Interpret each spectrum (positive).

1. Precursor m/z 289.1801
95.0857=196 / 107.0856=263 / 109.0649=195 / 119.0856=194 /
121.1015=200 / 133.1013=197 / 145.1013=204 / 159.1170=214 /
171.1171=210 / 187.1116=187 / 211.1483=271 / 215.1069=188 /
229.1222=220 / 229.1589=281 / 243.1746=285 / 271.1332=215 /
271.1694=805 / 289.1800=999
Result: The ion is C18H25O3+. Estimated probability 0.98. tR 9.0 min.
Peak assignments: 95.0857 C7H11+ | 107.0856 C8H11+ | 109.0649 C7H9O+ | 119.0856 C9H11+ | 159.1170 C12H15+ | 171.1171 C13H15+ | 187.1116 C13H15O+ | 211.1483 C16H19+ | 215.1069 C14H15O2+ | 229.1222 C15H17O2+ | 229.1589 C16H21O+ | 243.1746 C17H23O+ | 271.1694 C18H23O2+ | 289.1800 C18H25O3+ precursor

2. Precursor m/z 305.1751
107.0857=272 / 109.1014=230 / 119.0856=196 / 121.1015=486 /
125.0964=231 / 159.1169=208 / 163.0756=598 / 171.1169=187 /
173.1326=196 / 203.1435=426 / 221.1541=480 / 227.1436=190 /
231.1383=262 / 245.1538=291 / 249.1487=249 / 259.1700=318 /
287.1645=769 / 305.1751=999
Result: The ion is C18H25O4+. Estimated probability 1.00. tR 9.0 min.
Peak assignments: 107.0857 C8H11+ | 109.1014 C8H13+ | 119.0856 C9H11+ | 125.0964 C8H13O+ | 159.1169 C12H15+ | 163.0756 C10H11O2+ | 171.1169 C13H15+ | 173.1326 C13H17+ | 203.1435 C14H19O+ | 221.1541 C14H21O2+ | 227.1436 C16H19O+ | 231.1383 C15H19O2+ | 245.1538 C16H21O2+ | 249.1487 C15H21O3+ | 259.1700 C17H23O2+ | 287.1645 C18H23O3+ | 305.1751 C18H25O4+ precursor

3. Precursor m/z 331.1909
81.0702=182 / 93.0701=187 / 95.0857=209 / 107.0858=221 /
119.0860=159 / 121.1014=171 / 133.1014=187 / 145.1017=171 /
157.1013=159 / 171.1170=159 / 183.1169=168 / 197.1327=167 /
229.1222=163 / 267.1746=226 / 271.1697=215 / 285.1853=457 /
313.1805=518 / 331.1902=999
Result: The ion is C20H27O4+. Estimated probability 1.00. tR 9.0 min.
Peak assignments: 81.0702 C6H9+ | 93.0701 C7H9+ | 95.0857 C7H11+ | 107.0858 C8H11+ | 119.0860 C9H11+ | 157.1013 C12H13+ | 171.1170 C13H15+ | 183.1169 C14H15+ | 197.1327 C15H17+ | 229.1222 C15H17O2+ | 267.1746 C19H23O+ | 271.1697 C18H23O2+ | 285.1853 C19H25O2+ | 313.1805 C20H25O3+ | 331.1902 C20H27O4+ precursor

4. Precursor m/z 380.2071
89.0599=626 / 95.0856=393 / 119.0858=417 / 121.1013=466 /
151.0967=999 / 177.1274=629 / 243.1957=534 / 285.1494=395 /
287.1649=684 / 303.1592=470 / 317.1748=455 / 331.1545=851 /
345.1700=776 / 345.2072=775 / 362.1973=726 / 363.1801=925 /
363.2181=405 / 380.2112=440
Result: The ion is C20H30NO6+. Estimated probability 1.00. tR 9.0 min.
Peak assignments: 89.0599 C4H9O2+ | 95.0856 C7H11+ | 119.0858 C9H11+ | 151.0967 C6H15O4+ | 177.1274 C12H17O+ | 243.1957 C14H27O3+ | 285.1494 C18H21O3+ | 287.1649 C18H23O3+ | 303.1592 C18H23O4+ | 317.1748 C19H25O4+ | 331.1545 C19H23O5+ | 345.1700 C20H25O5+ | 362.1973 C20H28NO5+ | 363.1801 C20H27O6+ | 380.2112 C20H30NO6+ precursor

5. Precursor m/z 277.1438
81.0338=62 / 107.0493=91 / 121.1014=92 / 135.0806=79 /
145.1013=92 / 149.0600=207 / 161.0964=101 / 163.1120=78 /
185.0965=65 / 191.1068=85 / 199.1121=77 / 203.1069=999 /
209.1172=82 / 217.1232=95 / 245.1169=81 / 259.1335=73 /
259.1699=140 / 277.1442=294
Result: The ion is C16H21O4+. Estimated probability 1.00. tR 9.1 min.
Peak assignments: 81.0338 C5H5O+ | 107.0493 C7H7O+ | 149.0600 C9H9O2+ | 161.0964 C11H13O+ | 163.1120 C11H15O+ | 185.0965 C13H13O+ | 191.1068 C12H15O2+ | 199.1121 C14H15O+ | 203.1069 C13H15O2+ | 209.1172 C12H17O3+ | 217.1232 C14H17O2+ | 245.1169 C15H17O3+ | 259.1335 C16H19O3+ | 277.1442 C16H21O4+ precursor

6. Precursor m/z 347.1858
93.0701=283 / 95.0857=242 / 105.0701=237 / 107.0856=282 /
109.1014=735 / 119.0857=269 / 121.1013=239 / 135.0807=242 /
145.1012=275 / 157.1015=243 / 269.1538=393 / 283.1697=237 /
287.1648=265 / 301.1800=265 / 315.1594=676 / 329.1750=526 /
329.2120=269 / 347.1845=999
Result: The ion is C20H27O5+. Estimated probability 1.00. tR 9.1 min.
Peak assignments: 93.0701 C7H9+ | 95.0857 C7H11+ | 105.0701 C8H9+ | 107.0856 C8H11+ | 109.1014 C8H13+ | 119.0857 C9H11+ | 157.1015 C12H13+ | 269.1538 C18H21O2+ | 283.1697 C19H23O2+ | 287.1648 C18H23O3+ | 301.1800 C19H25O3+ | 315.1594 C19H23O4+ | 329.1750 C20H25O4+ | 347.1845 C20H27O5+ precursor

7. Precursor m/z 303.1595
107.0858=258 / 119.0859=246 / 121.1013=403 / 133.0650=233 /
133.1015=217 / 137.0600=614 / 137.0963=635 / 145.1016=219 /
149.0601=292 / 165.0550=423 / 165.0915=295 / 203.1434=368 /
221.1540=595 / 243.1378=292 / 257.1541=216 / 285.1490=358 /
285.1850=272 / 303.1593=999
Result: The ion is C18H23O4+. Estimated probability 0.99. tR 9.1 min.
Peak assignments: 107.0858 C8H11+ | 119.0859 C9H11+ | 133.0650 C9H9O+ | 137.0600 C8H9O2+ | 137.0963 C9H13O+ | 149.0601 C9H9O2+ | 165.0550 C9H9O3+ | 165.0915 C10H13O2+ | 203.1434 C14H19O+ | 221.1540 C14H21O2+ | 243.1378 C16H19O2+ | 257.1541 C17H21O2+ | 285.1490 C18H21O3+ | 303.1593 C18H23O4+ precursor

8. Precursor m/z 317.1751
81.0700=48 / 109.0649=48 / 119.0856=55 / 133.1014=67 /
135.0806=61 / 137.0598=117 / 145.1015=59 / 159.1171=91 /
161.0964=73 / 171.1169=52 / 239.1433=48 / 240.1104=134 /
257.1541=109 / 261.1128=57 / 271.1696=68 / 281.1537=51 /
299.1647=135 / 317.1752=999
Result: The ion is C19H25O4+. Estimated probability 1.00. tR 9.1 min.
Peak assignments: 81.0700 C6H9+ | 109.0649 C7H9O+ | 119.0856 C9H11+ | 137.0598 C8H9O2+ | 159.1171 C12H15+ | 161.0964 C11H13O+ | 171.1169 C13H15+ | 239.1433 C17H19O+ | 257.1541 C17H21O2+ | 261.1128 C15H17O4+ | 271.1696 C18H23O2+ | 281.1537 C19H21O2+ | 299.1647 C19H23O3+ | 317.1752 C19H25O4+ precursor

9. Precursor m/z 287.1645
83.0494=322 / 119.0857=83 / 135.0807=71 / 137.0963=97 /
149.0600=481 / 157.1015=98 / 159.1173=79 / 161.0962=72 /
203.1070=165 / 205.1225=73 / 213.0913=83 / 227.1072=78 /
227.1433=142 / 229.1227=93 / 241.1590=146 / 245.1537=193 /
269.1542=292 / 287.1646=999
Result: The ion is C18H23O3+. Estimated probability 1.00. tR 9.1 min.
Peak assignments: 83.0494 C5H7O+ | 119.0857 C9H11+ | 137.0963 C9H13O+ | 149.0600 C9H9O2+ | 157.1015 C12H13+ | 159.1173 C12H15+ | 161.0962 C11H13O+ | 203.1070 C13H15O2+ | 205.1225 C13H17O2+ | 213.0913 C14H13O2+ | 227.1072 C15H15O2+ | 227.1433 C16H19O+ | 229.1227 C15H17O2+ | 241.1590 C17H21O+ | 245.1537 C16H21O2+ | 269.1542 C18H21O2+ | 287.1646 C18H23O3+ precursor

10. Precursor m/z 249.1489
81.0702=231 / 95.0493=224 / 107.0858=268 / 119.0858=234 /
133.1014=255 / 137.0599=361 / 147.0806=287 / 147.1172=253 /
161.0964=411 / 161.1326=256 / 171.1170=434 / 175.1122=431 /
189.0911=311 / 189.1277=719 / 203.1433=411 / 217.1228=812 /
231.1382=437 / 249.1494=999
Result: The ion is C15H21O3+. Estimated probability 1.00. tR 9.1 min.
Peak assignments: 81.0702 C6H9+ | 95.0493 C6H7O+ | 107.0858 C8H11+ | 119.0858 C9H11+ | 137.0599 C8H9O2+ | 147.0806 C10H11O+ | 147.1172 C11H15+ | 161.0964 C11H13O+ | 161.1326 C12H17+ | 171.1170 C13H15+ | 175.1122 C12H15O+ | 189.0911 C12H13O2+ | 189.1277 C13H17O+ | 203.1433 C14H19O+ | 217.1228 C14H17O2+ | 231.1382 C15H19O2+ | 249.1494 C15H21O3+ precursor

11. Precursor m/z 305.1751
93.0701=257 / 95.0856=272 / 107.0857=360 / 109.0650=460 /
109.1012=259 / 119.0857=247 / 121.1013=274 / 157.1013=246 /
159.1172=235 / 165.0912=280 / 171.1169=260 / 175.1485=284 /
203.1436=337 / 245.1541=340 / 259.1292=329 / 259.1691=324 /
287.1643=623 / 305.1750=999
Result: The ion is C18H25O4+. Estimated probability 1.00. tR 9.1 min.
Peak assignments: 93.0701 C7H9+ | 95.0856 C7H11+ | 107.0857 C8H11+ | 109.0650 C7H9O+ | 109.1012 C8H13+ | 119.0857 C9H11+ | 157.1013 C12H13+ | 159.1172 C12H15+ | 165.0912 C10H13O2+ | 171.1169 C13H15+ | 175.1485 C13H19+ | 203.1436 C14H19O+ | 245.1541 C16H21O2+ | 259.1691 C17H23O2+ | 287.1643 C18H23O3+ | 305.1750 C18H25O4+ precursor

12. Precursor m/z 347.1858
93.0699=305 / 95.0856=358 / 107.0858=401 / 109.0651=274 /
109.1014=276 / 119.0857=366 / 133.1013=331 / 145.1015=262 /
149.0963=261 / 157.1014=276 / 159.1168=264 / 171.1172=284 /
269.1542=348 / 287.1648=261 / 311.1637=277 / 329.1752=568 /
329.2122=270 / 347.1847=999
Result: The ion is C20H27O5+. Estimated probability 0.99. tR 9.2 min.
Peak assignments: 93.0699 C7H9+ | 95.0856 C7H11+ | 107.0858 C8H11+ | 109.0651 C7H9O+ | 109.1014 C8H13+ | 119.0857 C9H11+ | 149.0963 C10H13O+ | 157.1014 C12H13+ | 159.1168 C12H15+ | 171.1172 C13H15+ | 269.1542 C18H21O2+ | 287.1648 C18H23O3+ | 311.1637 C20H23O3+ | 329.1752 C20H25O4+ | 347.1847 C20H27O5+ precursor

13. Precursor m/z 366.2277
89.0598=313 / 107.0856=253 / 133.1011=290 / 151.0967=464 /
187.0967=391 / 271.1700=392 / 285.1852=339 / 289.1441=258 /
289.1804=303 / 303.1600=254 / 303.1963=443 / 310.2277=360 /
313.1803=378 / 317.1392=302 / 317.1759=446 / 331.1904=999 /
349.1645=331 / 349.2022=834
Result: Ion C20H32NO5+, likely [M+NH4]+ of C20H28O5; structure open. Estimated probability 0.99. tR 9.2 min.
Peak assignments: 107.0856 C8H11+ | 151.0967 C6H15O4+ | 187.0967 C9H15O4+ | 271.1700 C18H23O2+ | 285.1852 C19H25O2+ | 289.1441 C17H21O4+ | 289.1804 C18H25O3+ | 303.1600 C18H23O4+ | 303.1963 C19H27O3+ | 313.1803 C20H25O3+ | 317.1759 C19H25O4+ | 331.1904 C20H27O4+ | 349.2022 C20H29O5+

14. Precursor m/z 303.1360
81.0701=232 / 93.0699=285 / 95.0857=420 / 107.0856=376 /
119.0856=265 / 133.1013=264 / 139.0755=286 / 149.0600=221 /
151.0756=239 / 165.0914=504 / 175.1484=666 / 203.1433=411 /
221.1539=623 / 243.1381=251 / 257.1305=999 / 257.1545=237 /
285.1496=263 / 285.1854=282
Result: The ion is C15H24ClO4+. This ion alone may not settle the call. Estimated probability 0.90. tR 9.2 min.
Peak assignments: 81.0701 C6H9+ | 93.0699 C7H9+ | 95.0857 C7H11+ | 107.0856 C8H11+ | 119.0856 C9H11+ | 139.0755 C8H11O2+ | 149.0600 C9H9O2+ | 151.0756 C9H11O2+ | 165.0914 C10H13O2+ | 175.1484 C13H19+ | 203.1433 C14H19O+ | 221.1539 C14H21O2+ | 257.1305 C14H22ClO2+

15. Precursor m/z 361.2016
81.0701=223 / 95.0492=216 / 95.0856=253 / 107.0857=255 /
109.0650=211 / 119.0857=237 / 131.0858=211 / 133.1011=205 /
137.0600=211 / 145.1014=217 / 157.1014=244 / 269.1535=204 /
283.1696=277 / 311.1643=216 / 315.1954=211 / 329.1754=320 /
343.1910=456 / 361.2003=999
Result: The ion is C21H29O5+. Estimated probability 1.00. tR 9.2 min.
Peak assignments: 81.0701 C6H9+ | 95.0492 C6H7O+ | 95.0856 C7H11+ | 107.0857 C8H11+ | 109.0650 C7H9O+ | 119.0857 C9H11+ | 131.0858 C10H11+ | 137.0600 C8H9O2+ | 157.1014 C12H13+ | 269.1535 C18H21O2+ | 283.1696 C19H23O2+ | 311.1643 C20H23O3+ | 315.1954 C20H27O3+ | 329.1754 C20H25O4+ | 343.1910 C21H27O4+ | 361.2003 C21H29O5+ precursor

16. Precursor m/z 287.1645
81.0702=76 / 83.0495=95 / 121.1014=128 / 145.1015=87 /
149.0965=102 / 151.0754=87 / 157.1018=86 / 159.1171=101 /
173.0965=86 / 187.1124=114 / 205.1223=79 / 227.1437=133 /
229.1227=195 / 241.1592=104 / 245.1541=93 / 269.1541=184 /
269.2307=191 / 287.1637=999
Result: The ion is C18H23O3+. Estimated probability 1.00. tR 9.2 min.
Peak assignments: 81.0702 C6H9+ | 83.0495 C5H7O+ | 149.0965 C10H13O+ | 151.0754 C9H11O2+ | 157.1018 C12H13+ | 159.1171 C12H15+ | 173.0965 C12H13O+ | 187.1124 C13H15O+ | 205.1223 C13H17O2+ | 227.1437 C16H19O+ | 229.1227 C15H17O2+ | 241.1592 C17H21O+ | 245.1541 C16H21O2+ | 269.1541 C18H21O2+ | 287.1637 C18H23O3+ precursor

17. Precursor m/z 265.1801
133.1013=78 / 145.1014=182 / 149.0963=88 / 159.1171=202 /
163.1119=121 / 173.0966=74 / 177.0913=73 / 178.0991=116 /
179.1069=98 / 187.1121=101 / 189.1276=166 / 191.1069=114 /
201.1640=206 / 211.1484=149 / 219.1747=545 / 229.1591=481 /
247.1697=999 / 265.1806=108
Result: Ion C16H25O3+, likely [M+H]+ of C16H24O3; structure open. Estimated probability 0.90. tR 9.2 min.
Peak assignments: 149.0963 C10H13O+ | 159.1171 C12H15+ | 163.1119 C11H15O+ | 177.0913 C11H13O2+ | 178.0991 C11H14O2+• | 179.1069 C11H15O2+ | 187.1121 C13H15O+ | 189.1276 C13H17O+ | 191.1069 C12H15O2+ | 201.1640 C15H21+ | 211.1484 C16H19+ | 219.1747 C15H23O+ | 229.1591 C16H21O+ | 247.1697 C16H23O2+ | 265.1806 C16H25O3+ precursor

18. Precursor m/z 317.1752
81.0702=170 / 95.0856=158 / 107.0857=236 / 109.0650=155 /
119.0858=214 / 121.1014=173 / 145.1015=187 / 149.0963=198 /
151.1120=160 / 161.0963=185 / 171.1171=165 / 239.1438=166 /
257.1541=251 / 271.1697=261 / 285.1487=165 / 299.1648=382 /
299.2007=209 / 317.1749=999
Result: The ion is C19H25O4+. Estimated probability 1.00. tR 9.3 min.
Peak assignments: 81.0702 C6H9+ | 95.0856 C7H11+ | 107.0857 C8H11+ | 109.0650 C7H9O+ | 119.0858 C9H11+ | 149.0963 C10H13O+ | 151.1120 C10H15O+ | 161.0963 C11H13O+ | 171.1171 C13H15+ | 239.1438 C17H19O+ | 257.1541 C17H21O2+ | 271.1697 C18H23O2+ | 285.1487 C18H21O3+ | 299.1648 C19H23O3+ | 317.1749 C19H25O4+ precursor

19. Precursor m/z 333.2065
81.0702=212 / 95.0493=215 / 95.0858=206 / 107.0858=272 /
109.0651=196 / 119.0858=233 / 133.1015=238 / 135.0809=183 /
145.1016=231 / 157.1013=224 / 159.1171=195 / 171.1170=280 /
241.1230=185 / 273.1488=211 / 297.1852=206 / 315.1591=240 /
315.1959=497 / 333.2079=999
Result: The ion is C20H29O4+. Estimated probability 0.99. tR 9.3 min.
Peak assignments: 81.0702 C6H9+ | 95.0493 C6H7O+ | 95.0858 C7H11+ | 107.0858 C8H11+ | 109.0651 C7H9O+ | 119.0858 C9H11+ | 157.1013 C12H13+ | 159.1171 C12H15+ | 171.1170 C13H15+ | 273.1488 C17H21O3+ | 297.1852 C20H25O2+ | 315.1959 C20H27O3+ | 333.2079 C20H29O4+ precursor

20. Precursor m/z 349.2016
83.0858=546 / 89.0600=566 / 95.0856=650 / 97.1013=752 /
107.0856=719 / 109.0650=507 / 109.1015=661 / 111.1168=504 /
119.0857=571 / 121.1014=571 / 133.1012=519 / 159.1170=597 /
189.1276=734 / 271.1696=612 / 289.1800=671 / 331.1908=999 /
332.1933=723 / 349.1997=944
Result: Ion C20H29O5+, likely [M+H]+ of C20H28O5; structure open. Estimated probability 0.95. tR 9.3 min.
Peak assignments: 83.0858 C6H11+ | 95.0856 C7H11+ | 97.1013 C7H13+ | 107.0856 C8H11+ | 109.0650 C7H9O+ | 109.1015 C8H13+ | 111.1168 C8H15+ | 119.0857 C9H11+ | 159.1170 C12H15+ | 189.1276 C13H17O+ | 271.1696 C18H23O2+ | 289.1800 C18H25O3+ | 331.1908 C20H27O4+ | 349.1997 C20H29O5+ precursor

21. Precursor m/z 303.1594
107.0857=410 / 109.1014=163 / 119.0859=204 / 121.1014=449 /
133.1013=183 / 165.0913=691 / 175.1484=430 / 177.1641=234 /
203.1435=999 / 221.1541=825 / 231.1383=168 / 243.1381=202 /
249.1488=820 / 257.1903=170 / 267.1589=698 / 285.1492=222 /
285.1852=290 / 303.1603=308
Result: The ion is C18H23O4+. Estimated probability 1.00. tR 9.3 min.
Peak assignments: 107.0857 C8H11+ | 109.1014 C8H13+ | 119.0859 C9H11+ | 165.0913 C10H13O2+ | 175.1484 C13H19+ | 203.1435 C14H19O+ | 221.1541 C14H21O2+ | 231.1383 C15H19O2+ | 243.1381 C16H19O2+ | 249.1488 C15H21O3+ | 285.1492 C18H21O3+ | 303.1603 C18H23O4+ precursor

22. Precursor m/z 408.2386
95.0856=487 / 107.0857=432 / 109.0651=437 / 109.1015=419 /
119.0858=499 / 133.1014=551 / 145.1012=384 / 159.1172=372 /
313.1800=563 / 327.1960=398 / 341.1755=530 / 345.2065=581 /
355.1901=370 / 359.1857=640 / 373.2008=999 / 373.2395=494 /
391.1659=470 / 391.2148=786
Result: Ion C22H34NO6+, likely [M+NH4]+ of C22H30O6; structure open. Estimated probability 0.95. tR 9.3 min.
Peak assignments: 95.0856 C7H11+ | 107.0857 C8H11+ | 109.0651 C7H9O+ | 109.1015 C8H13+ | 119.0858 C9H11+ | 159.1172 C12H15+ | 313.1800 C20H25O3+ | 327.1960 C21H27O3+ | 341.1755 C21H25O4+ | 345.2065 C21H29O4+ | 355.1901 C22H27O4+ | 359.1857 C21H27O5+ | 373.2008 C22H29O5+

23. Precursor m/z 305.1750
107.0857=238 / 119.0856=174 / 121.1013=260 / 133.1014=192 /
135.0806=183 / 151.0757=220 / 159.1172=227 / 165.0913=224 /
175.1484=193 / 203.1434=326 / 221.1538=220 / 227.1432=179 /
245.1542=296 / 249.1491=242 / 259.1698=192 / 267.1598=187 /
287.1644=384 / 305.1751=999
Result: The ion is C18H25O4+. Estimated probability 1.00. tR 9.3 min.
Peak assignments: 107.0857 C8H11+ | 119.0856 C9H11+ | 151.0757 C9H11O2+ | 159.1172 C12H15+ | 165.0913 C10H13O2+ | 175.1484 C13H19+ | 203.1434 C14H19O+ | 221.1538 C14H21O2+ | 227.1432 C16H19O+ | 245.1542 C16H21O2+ | 249.1491 C15H21O3+ | 259.1698 C17H23O2+ | 267.1598 C15H23O4+ | 287.1644 C18H23O3+ | 305.1751 C18H25O4+ precursor

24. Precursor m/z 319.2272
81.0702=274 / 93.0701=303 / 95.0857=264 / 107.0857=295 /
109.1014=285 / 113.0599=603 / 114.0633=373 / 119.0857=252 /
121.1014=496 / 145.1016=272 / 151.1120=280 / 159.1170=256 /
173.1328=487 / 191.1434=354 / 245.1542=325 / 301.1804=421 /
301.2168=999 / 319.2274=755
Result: The ion is C20H31O3+. Estimated probability 1.00. tR 9.3 min.
Peak assignments: 81.0702 C6H9+ | 93.0701 C7H9+ | 95.0857 C7H11+ | 107.0857 C8H11+ | 109.1014 C8H13+ | 113.0599 C6H9O2+ | 119.0857 C9H11+ | 151.1120 C10H15O+ | 159.1170 C12H15+ | 173.1328 C13H17+ | 191.1434 C13H19O+ | 245.1542 C16H21O2+ | 301.2168 C20H29O2+ | 319.2274 C20H31O3+ precursor

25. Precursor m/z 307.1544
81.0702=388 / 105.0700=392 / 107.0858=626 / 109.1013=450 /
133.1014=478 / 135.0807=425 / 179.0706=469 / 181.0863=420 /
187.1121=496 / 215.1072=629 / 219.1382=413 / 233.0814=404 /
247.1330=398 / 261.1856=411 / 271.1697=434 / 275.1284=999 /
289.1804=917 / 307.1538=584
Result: The ion is C17H23O5+. Estimated probability 1.00. tR 9.3 min.
Peak assignments: 81.0702 C6H9+ | 105.0700 C8H9+ | 107.0858 C8H11+ | 109.1013 C8H13+ | 179.0706 C10H11O3+ | 181.0863 C10H13O3+ | 187.1121 C13H15O+ | 215.1072 C14H15O2+ | 219.1382 C14H19O2+ | 233.0814 C13H13O4+ | 247.1330 C15H19O3+ | 275.1284 C16H19O4+ | 307.1538 C17H23O5+ precursor

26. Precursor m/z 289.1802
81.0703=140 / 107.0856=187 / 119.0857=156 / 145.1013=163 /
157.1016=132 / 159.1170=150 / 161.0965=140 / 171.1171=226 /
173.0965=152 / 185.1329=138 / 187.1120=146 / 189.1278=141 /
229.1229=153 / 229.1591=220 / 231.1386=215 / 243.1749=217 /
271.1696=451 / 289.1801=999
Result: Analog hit: 3,8,12,16-tetramethyl-7,18-dioxatricyclo[13.3.0.06,8]octadeca-2,11,15-trien-17-one | CC1=CCCC2(C)OC2CCC(C)=CC2OC(=O)C(C)=C2CC1 | [M+H]+ | delta -28.0313 | -C2H4. Ion C18H25O3+, neutral C18H24O3. The link is tentative. tR 9.4 min.
Peak assignments: 81.0703 C6H9+ | 107.0856 C8H11+ | 119.0857 C9H11+ | 157.1016 C12H13+ | 159.1170 C12H15+ | 161.0965 C11H13O+ | 171.1171 C13H15+ | 173.0965 C12H13O+ | 185.1329 C14H17+ | 189.1278 C13H17O+ | 229.1591 C16H21O+ | 243.1749 C17H23O+ | 271.1696 C18H23O2+ | 289.1801 C18H25O3+ precursor

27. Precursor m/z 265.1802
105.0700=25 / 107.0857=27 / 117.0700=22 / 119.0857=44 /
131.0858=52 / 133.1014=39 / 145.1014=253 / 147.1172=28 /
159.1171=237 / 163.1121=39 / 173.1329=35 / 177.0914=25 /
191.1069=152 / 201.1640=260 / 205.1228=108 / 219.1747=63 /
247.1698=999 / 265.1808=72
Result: Ion C16H25O3+, likely [M+H]+ of C16H24O3; structure open. Estimated probability 0.90. tR 9.4 min.
Peak assignments: 119.0857 C9H11+ | 131.0858 C10H11+ | 159.1171 C12H15+ | 191.1069 C12H15O2+ | 201.1640 C15H21+ | 205.1228 C13H17O2+ | 219.1747 C15H23O+ | 247.1698 C16H23O2+ | 265.1808 C16H25O3+ precursor

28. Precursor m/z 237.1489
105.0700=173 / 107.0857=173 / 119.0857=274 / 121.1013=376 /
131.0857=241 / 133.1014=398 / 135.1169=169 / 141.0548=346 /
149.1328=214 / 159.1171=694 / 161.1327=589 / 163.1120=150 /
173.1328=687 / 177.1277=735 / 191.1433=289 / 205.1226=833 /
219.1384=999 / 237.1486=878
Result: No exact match. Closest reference: Damsin, C=C1C(=O)OC2C1CCC(C)C1CCC(=O)C12C ([M+H]+ 249.1485), shifted by -12.0000 (-C). So [M+H]+ of C14H20O3. The link is tentative. tR 9.4 min.
Peak assignments: 105.0700 C8H9+ | 107.0857 C8H11+ | 119.0857 C9H11+ | 131.0857 C10H11+ | 135.1169 C10H15+ | 149.1328 C11H17+ | 159.1171 C12H15+ | 161.1327 C12H17+ | 163.1120 C11H15O+ | 173.1328 C13H17+ | 177.1277 C12H17O+ | 191.1433 C13H19O+ | 219.1384 C14H19O2+ | 237.1486 C14H21O3+ precursor

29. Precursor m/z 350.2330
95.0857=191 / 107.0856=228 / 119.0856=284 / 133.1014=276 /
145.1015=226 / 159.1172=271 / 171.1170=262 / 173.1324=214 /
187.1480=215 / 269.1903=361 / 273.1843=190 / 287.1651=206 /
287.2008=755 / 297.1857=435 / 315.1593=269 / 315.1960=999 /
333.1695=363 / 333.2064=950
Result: Ion C20H32NO4+, likely [M+NH4]+ of C20H28O4; structure open. Estimated probability 0.98. tR 9.4 min.
Peak assignments: 95.0857 C7H11+ | 107.0856 C8H11+ | 119.0856 C9H11+ | 159.1172 C12H15+ | 171.1170 C13H15+ | 173.1324 C13H17+ | 187.1480 C14H19+ | 269.1903 C19H25O+ | 287.1651 C18H23O3+ | 287.2008 C19H27O2+ | 297.1857 C20H25O2+ | 315.1960 C20H27O3+ | 333.2064 C20H29O4+

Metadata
Source given for the study: Ocean Environmental Samples
Acquired on: Q Exactive
Study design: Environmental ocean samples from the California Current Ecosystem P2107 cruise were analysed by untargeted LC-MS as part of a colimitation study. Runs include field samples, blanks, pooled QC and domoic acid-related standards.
This injection: method: Q Exactive
Study: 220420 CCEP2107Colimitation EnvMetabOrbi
